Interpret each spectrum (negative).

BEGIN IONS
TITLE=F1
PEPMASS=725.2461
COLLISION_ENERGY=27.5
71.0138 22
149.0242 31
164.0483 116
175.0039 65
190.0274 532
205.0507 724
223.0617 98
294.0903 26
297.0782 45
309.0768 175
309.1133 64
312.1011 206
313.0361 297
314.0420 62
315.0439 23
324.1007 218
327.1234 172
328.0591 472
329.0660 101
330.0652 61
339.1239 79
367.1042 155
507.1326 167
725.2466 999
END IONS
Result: Not annotated.

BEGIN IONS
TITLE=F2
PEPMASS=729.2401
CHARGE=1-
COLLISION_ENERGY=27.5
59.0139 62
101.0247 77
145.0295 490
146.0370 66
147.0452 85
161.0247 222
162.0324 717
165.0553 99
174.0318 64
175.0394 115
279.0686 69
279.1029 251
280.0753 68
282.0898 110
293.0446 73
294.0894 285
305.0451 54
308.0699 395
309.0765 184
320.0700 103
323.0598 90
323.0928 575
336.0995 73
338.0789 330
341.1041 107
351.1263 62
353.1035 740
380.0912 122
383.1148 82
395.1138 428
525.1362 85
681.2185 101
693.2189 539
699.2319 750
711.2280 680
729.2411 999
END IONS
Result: Assigned ions: 711.2280 C36H39O15-, 699.2319 C35H39O15-, 353.1035 C20H17O6-. C36H41O16-; most likely C36H42O16 as [M-H]-. No structure assigned.

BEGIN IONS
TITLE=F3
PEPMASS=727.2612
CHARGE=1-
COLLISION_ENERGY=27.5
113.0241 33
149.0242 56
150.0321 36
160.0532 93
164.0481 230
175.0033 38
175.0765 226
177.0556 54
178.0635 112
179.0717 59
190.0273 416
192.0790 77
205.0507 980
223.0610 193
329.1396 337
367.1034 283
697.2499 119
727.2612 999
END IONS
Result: Fragments: 367.1034 C17H19O9-, 329.1396 C19H21O5-, 205.0507 C11H9O4-, 175.0765 C11H11O2-. C37H43O15-; most likely C37H44O15 as [M-H]-. No structure assigned.
Ranked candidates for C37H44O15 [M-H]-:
- 0.11 COc1cc(C2OCC(Cc3ccc(OC4OC(COC(=O)C=Cc5cc(OC)c(O)c(OC)c5)C(O)C(O)C4O)c(OC)c3)C2CO)ccc1O (in silico)
- 0.89 something else

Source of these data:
Species named by the depositors: Oryza sativa
Instrument: Q Exactive
Title: Reference metabolome of Oryza sativa, several tissues, redundant spectra removed
